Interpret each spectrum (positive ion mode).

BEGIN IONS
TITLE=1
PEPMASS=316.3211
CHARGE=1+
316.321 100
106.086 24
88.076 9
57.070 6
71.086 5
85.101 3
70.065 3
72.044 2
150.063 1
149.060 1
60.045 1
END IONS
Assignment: Composition C19H42NO2+; not identified further. Estimated probability 1.00. Elutes at 6.0 min.
Assigned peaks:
  316.321 = precursor
  85.101 = C6H13+
  71.086 = C5H11+
  57.070 = C4H9+

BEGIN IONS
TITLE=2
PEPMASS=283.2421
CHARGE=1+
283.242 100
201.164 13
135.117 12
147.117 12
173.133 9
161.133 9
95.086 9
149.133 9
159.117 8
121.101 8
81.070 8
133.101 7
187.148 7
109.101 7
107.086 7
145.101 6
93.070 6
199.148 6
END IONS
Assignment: Composition C21H31+; not identified further. Estimated probability 0.98. Elutes at 5.9 min.
Assigned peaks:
  283.242 = precursor
  201.164 = C15H21+ (loss of C6H10)
  199.148 = C15H19+ (loss of C6H12)
  187.148 = C14H19+ (loss of C7H12)
  173.133 = C13H17+ (loss of C8H14)
  161.133 = C12H17+ (loss of C9H14)
  159.117 = C12H15+ (loss of C9H16)
  149.133 = C11H17+ (loss of C10H14)
  147.117 = C11H15+ (loss of C10H16)
  145.101 = C11H13+ (loss of C10H18)
  135.117 = C10H15+ (loss of C11H16)
  133.101 = C10H13+ (loss of C11H18)
  121.101 = C9H13+ (loss of C12H18)
  109.101 = C8H13+ (loss of C13H18)
  107.086 = C8H11+ (loss of C13H20)
  95.086 = C7H11+ (loss of C14H20)
  93.070 = C7H9+ (loss of C14H22)
  81.070 = C6H9+
Chance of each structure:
  C=CC1CCC2C3C(O)CC4CC(O)CCC4(C)C3CCC12C as [M+H-2H2O]+ (0.21)
  C=CC1CCC2C(=CC=C3CCCCC3=C)CCCC12C as [M+H]+ (0.06)
  Allylestrenol, C=CCC1(O)CCC2C3CCC4=CCCCC4C3CCC21C as [M+H-H2O]+ (0.03)
  none of these (0.70)

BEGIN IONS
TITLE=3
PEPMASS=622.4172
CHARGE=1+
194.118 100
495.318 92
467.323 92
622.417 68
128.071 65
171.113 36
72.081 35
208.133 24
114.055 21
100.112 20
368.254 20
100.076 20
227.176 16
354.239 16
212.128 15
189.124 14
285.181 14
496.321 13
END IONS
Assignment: Likely formula C32H55N5O7 ([M+H]+, ion C32H56N5O7+). Estimated probability 1.00. Elutes at 6.0 min.
Assigned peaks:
  622.417 = precursor
  495.318 = C25H43N4O6+ (loss of C7H13NO)
  467.323 = C24H43N4O5+ (loss of C8H13NO2)
  368.254 = C19H34N3O4+
  354.239 = C18H32N3O4+
  285.181 = C14H25N2O4+
  227.176 = C12H23N2O2+
  212.128 = C11H18NO3+
  208.133 = C12H18NO2+
  194.118 = C11H16NO2+
  189.124 = C8H17N2O3+
  171.113 = C8H15N2O2+
  128.071 = C6H10NO2+
  114.055 = C5H8NO2+
  100.112 = C6H14N+
  100.076 = C5H10NO+
  72.081 = C4H10N+

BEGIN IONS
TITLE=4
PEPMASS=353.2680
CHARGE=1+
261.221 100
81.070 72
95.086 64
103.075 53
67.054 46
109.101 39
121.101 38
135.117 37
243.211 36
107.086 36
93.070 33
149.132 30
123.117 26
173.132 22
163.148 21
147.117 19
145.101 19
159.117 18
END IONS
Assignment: Lipid MG 18:3 (C21H36O4, [M+H]+); chains and positions are not fixed. Estimated probability 0.93. Elutes at 5.9 min.
Assigned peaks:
  261.221 = C18H29O+ (loss of C3H8O3)
  243.211 = C18H27+ (loss of C3H10O4)
  173.132 = C13H17+ (loss of C8H20O4)
  163.148 = C12H19+ (loss of C9H18O4)
  159.117 = C12H15+ (loss of C9H22O4)
  149.132 = C11H17+
  147.117 = C11H15+
  145.101 = C11H13+
  135.117 = C10H15+
  123.117 = C9H15+
  121.101 = C9H13+
  109.101 = C8H13+
  107.086 = C8H11+
  103.075 = C5H11O2+
  95.086 = C7H11+
  93.070 = C7H9+
  81.070 = C6H9+
  67.054 = C5H7+

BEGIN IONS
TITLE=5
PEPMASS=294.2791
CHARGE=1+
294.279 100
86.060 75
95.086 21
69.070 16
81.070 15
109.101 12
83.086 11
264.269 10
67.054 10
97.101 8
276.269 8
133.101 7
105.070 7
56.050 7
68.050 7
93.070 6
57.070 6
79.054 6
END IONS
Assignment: Composition C19H36NO+; not identified further. Estimated probability 0.99. Elutes at 6.0 min.
Assigned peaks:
  294.279 = precursor
  276.269 = C19H34N+ (loss of H2O)
  264.269 = C18H34N+ (loss of CH2O)
  133.101 = C10H13+ (loss of C9H23NO)
  109.101 = C8H13+ (loss of C11H23NO)
  105.070 = C8H9+ (loss of C11H27NO)
  97.101 = C7H13+ (loss of C12H23NO)
  95.086 = C7H11+ (loss of C12H25NO)
  93.070 = C7H9+
  86.060 = C4H8NO+
  83.086 = C6H11+
  81.070 = C6H9+
  79.054 = C6H7+
  69.070 = C5H9+
  68.050 = C4H6N+
  67.054 = C5H7+
  57.070 = C4H9+
  56.050 = C3H6N+

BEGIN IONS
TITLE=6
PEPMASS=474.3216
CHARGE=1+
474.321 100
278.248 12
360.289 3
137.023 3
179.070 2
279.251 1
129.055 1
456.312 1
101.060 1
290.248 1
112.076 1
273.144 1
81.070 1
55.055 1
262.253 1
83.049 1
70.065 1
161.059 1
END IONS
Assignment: Ion formula probably C28H44NO5+. Estimated probability 0.87. Elutes at 6.0 min.
Assigned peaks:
  474.321 = precursor
  456.312 = C28H42NO4+ (loss of H2O)
  360.289 = C23H38NO2+ (loss of C5H6O3)
  290.248 = C19H32NO+ (loss of C9H12O4)
  278.248 = C18H32NO+ (loss of C10H12O4)
  262.253 = C18H32N+
  179.070 = C10H11O3+
  161.059 = C10H9O2+
  137.023 = C7H5O3+
  129.055 = C6H9O3+
  112.076 = C6H10NO+
  101.060 = C5H9O2+
  83.049 = C5H7O+
  81.070 = C6H9+
  70.065 = C4H8N+
  55.055 = C4H7+

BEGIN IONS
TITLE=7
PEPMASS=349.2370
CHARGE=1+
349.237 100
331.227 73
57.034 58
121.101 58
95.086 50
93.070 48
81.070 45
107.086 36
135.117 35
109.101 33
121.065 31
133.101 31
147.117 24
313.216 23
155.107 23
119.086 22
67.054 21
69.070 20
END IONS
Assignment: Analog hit: FA 18:2;O3 | [M+H-2H2O]+ | delta +56.0262 | +C3H4O. That gives C21H33O4+. Treat the relationship as a lead only. Elutes at 6.0 min.
Assigned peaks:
  349.237 = precursor
  331.227 = C21H31O3+ (loss of H2O)
  313.216 = C21H29O2+ (loss of 2 H2O)
  147.117 = C11H15+
  135.117 = C10H15+
  133.101 = C10H13+
  121.101 = C9H13+
  121.065 = C8H9O+
  119.086 = C9H11+
  109.101 = C8H13+
  107.086 = C8H11+
  95.086 = C7H11+
  93.070 = C7H9+
  81.070 = C6H9+
  69.070 = C5H9+
  67.054 = C5H7+

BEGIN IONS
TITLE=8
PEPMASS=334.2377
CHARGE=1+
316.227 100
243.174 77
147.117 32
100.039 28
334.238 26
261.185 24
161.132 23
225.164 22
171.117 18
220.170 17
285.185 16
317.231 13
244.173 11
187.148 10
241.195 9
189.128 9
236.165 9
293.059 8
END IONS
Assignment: Composition C20H32NO3+; not identified further. Estimated probability 0.99. Elutes at 5.9 min.
Assigned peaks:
  334.238 = precursor
  316.227 = C20H30NO2+ (loss of H2O)
  285.185 = C19H25O2+ (loss of CH7NO)
  261.185 = C17H25O2+ (loss of C3H7NO)
  243.174 = C17H23O+ (loss of C3H9NO2)
  241.195 = C18H25+ (loss of C2H7NO3)
  236.165 = C14H22NO2+ (loss of C6H10O)
  225.164 = C17H21+ (loss of C3H11NO3)
  220.170 = C14H22NO+ (loss of C6H10O2)
  189.128 = C13H17O+ (loss of C7H15NO2)
  187.148 = C14H19+ (loss of C6H13NO3)
  171.117 = C13H15+ (loss of C7H17NO3)
  161.132 = C12H17+ (loss of C8H15NO3)
  147.117 = C11H15+ (loss of C9H17NO3)
  100.039 = C4H6NO2+

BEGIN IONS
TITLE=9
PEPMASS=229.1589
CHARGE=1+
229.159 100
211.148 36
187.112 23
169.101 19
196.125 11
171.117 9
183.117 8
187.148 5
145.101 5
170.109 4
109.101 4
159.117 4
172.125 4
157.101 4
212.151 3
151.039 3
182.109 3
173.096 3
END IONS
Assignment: Composition C16H21O+; not identified further. Estimated probability 1.00. Elutes at 5.9 min.
Assigned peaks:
  229.159 = precursor
  211.148 = C16H19+ (loss of H2O)
  196.125 = C15H16+•
  187.148 = C14H19+ (loss of C2H2O)
  187.112 = C13H15O+ (loss of C3H6)
  183.117 = C14H15+ (loss of C2H6O)
  173.096 = C12H13O+ (loss of C4H8)
  172.125 = C13H16+•
  171.117 = C13H15+ (loss of C3H6O)
  170.109 = C13H14+•
  169.101 = C13H13+ (loss of C3H8O)
  159.117 = C12H15+ (loss of C4H6O)
  157.101 = C12H13+ (loss of C4H8O)
  145.101 = C11H13+ (loss of C5H8O)
  109.101 = C8H13+ (loss of C8H8O)

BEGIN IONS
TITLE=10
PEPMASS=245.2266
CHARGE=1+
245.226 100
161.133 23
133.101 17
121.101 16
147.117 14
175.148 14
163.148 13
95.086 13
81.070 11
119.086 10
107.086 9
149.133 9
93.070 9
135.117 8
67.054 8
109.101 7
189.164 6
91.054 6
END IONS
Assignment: Composition C18H29+; not identified further. Estimated probability 1.00. Elutes at 6.0 min.
Assigned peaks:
  245.226 = precursor
  189.164 = C14H21+ (loss of C4H8)
  175.148 = C13H19+ (loss of C5H10)
  163.148 = C12H19+ (loss of C6H10)
  161.133 = C12H17+ (loss of C6H12)
  149.133 = C11H17+ (loss of C7H12)
  147.117 = C11H15+ (loss of C7H14)
  135.117 = C10H15+ (loss of C8H14)
  133.101 = C10H13+ (loss of C8H16)
  121.101 = C9H13+ (loss of C9H16)
  119.086 = C9H11+ (loss of C9H18)
  109.101 = C8H13+ (loss of C10H16)
  107.086 = C8H11+ (loss of C10H18)
  95.086 = C7H11+ (loss of C11H18)
  93.070 = C7H9+ (loss of C11H20)
  91.054 = C7H7+ (loss of C11H22)
  81.070 = C6H9+ (loss of C12H20)
  67.054 = C5H7+ (loss of C13H22)

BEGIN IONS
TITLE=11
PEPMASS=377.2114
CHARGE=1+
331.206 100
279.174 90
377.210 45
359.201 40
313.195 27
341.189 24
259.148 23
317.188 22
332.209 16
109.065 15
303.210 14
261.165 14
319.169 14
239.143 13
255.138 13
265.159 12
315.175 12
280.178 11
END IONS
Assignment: Composition C25H29O3+; not identified further. Estimated probability 0.99. Elutes at 5.9 min.
Assigned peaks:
  377.210 = precursor
  359.201 = C25H27O2+ (loss of H2O)
  341.189 = C25H25O+ (loss of 2 H2O)
  331.206 = C24H27O+ (loss of CH2O2)
  319.169 = C22H23O2+ (loss of C3H6O)
  315.175 = C23H23O+ (loss of C2H6O2)
  313.195 = C24H25+ (loss of CH2O2 + H2O)
  279.174 = C20H23O+ (loss of C5H6O2)
  265.159 = C19H21O+ (loss of C6H8O2)
  261.165 = C20H21+ (loss of C5H8O3)
  259.148 = C20H19+ (loss of C5H10O3)
  255.138 = C17H19O2+ (loss of C8H10O)
  239.143 = C17H19O+ (loss of C8H10O2)
  109.065 = C7H9O+

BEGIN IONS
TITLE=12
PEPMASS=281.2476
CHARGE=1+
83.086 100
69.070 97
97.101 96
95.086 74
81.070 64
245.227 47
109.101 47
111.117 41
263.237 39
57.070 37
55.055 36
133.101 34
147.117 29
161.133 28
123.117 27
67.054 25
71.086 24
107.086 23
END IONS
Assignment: C18H32O2, seen as [M+H]+: FA 18:2. Elutes at 6.0 min.
Assigned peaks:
  263.237 = C18H31O+ (loss of H2O)
  245.227 = C18H29+ (loss of 2 H2O)
  147.117 = C11H15+ (loss of C7H18O2)
  133.101 = C10H13+ (loss of C8H20O2)
  123.117 = C9H15+ (loss of C9H18O2)
  111.117 = C8H15+ (loss of C10H18O2)
  109.101 = C8H13+ (loss of C10H20O2)
  107.086 = C8H11+ (loss of C10H22O2)
  97.101 = C7H13+ (loss of C11H20O2)
  95.086 = C7H11+ (loss of C11H22O2)
  83.086 = C6H11+ (loss of C12H22O2)
  81.070 = C6H9+
  71.086 = C5H11+
  69.070 = C5H9+
  67.054 = C5H7+
  57.070 = C4H9+

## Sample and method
Sample origin: Alternaria
Mass spectrometer: Q Exactive
Preparation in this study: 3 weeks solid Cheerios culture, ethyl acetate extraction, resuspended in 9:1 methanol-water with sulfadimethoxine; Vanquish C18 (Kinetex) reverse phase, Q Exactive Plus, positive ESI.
Extract: ethyl acetate
Time: 3 weeks
Material: fungal culture extract
Method: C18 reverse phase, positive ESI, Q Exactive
Study: Chemical and Genetic Fungal Diversity
